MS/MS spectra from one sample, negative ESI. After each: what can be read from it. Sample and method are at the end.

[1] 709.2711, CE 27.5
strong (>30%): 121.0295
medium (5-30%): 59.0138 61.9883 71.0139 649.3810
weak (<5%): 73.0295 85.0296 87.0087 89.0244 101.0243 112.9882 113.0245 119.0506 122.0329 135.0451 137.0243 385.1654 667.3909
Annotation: The ion is C34H45O16-. Estimated probability 0.98.

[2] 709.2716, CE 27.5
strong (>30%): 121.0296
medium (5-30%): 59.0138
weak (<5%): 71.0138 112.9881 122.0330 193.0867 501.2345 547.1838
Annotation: The ion is C34H45O16-. Estimated probability 0.98.

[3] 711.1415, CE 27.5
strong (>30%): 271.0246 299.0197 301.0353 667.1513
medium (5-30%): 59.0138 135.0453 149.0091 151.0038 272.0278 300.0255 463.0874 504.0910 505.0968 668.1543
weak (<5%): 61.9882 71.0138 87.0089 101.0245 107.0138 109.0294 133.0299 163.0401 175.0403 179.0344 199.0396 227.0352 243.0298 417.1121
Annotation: [M-H]- of C30H32O20: quercetin 3-O-(6''-malonyl-glucoside) 7-O-glucoside, O=C(O)CC(=O)OCC1OC(Oc2c(-c3ccc(O)c(O)c3)oc3cc(OC4OC(CO)C(O)C(O)C4O)cc(O)c3c2=O)C(O)C(O)C1O, or an isomer much like it. Class: Flavonoids. Estimated probability 0.96.
Chance of each structure for C30H32O20 [M-H]-: quercetin 3-O-(6''-malonyl-glucoside) 7-O-glucoside, O=C(O)CC(=O)OCC1OC(Oc2c(-c3ccc(O)c(O)c3)oc3cc(OC4OC(CO)C(O)C(O)C4O)cc(O)c3c2=O)C(O)C(O)C1O: 16% | O=C(O)CC(=O)OCC1OC(Oc2c(-c3ccc(OC4OC(CO)C(O)C(O)C4O)c(O)c3)oc3cc(O)cc(O)c3c2=O)C(O)C(O)C1O: 8% | other: 76%

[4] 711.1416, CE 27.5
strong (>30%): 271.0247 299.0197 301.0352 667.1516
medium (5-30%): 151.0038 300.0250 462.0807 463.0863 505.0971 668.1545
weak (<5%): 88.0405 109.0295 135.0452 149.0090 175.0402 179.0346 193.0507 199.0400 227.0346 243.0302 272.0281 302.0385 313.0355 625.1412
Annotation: [M-H]- of C30H32O20: quercetin 3-O-(6''-malonyl-glucoside) 7-O-glucoside, O=C(O)CC(=O)OCC1OC(Oc2c(-c3ccc(O)c(O)c3)oc3cc(OC4OC(CO)C(O)C(O)C4O)cc(O)c3c2=O)C(O)C(O)C1O, or an isomer much like it. Class: Flavonoids. Estimated probability 0.98.
Chance of each structure for C30H32O20 [M-H]-: quercetin 3-O-(6''-malonyl-glucoside) 7-O-glucoside, O=C(O)CC(=O)OCC1OC(Oc2c(-c3ccc(O)c(O)c3)oc3cc(OC4OC(CO)C(O)C(O)C4O)cc(O)c3c2=O)C(O)C(O)C1O: 16% | O=C(O)CC(=O)OCC1OC(Oc2c(-c3ccc(OC4OC(CO)C(O)C(O)C4O)c(O)c3)oc3cc(O)cc(O)c3c2=O)C(O)C(O)C1O: 8% | other: 76%

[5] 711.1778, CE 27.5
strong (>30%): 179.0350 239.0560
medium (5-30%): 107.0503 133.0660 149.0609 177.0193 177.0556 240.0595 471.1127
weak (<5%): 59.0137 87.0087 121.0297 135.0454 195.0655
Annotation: Ion C31H35O19-, likely [M-H]- of C31H36O19; structure open. Estimated probability 0.93.

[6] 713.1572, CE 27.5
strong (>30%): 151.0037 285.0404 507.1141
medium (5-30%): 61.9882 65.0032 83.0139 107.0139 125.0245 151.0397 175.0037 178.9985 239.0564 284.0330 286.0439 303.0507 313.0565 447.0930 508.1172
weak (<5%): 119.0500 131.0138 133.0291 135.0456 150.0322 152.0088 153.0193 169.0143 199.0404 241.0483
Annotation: Ion C30H33O20-, likely [M-H]- of C30H34O20; structure open. Class: Flavonoids. Estimated probability 0.98.

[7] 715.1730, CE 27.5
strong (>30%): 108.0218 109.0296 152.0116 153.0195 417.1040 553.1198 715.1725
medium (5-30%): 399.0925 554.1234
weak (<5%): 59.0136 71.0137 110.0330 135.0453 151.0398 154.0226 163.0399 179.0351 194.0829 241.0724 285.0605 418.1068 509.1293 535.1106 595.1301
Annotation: Ion C30H35O20-, likely [M-H]- of C30H36O20; structure open. Estimated probability 0.98.

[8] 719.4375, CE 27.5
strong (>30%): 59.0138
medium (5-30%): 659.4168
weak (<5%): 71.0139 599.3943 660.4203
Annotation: The ion is C40H63O11-. Estimated probability 0.99.

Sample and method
Source given for the study: Pterocarpus macrocarpus
MS platform: Q Exactive
Study: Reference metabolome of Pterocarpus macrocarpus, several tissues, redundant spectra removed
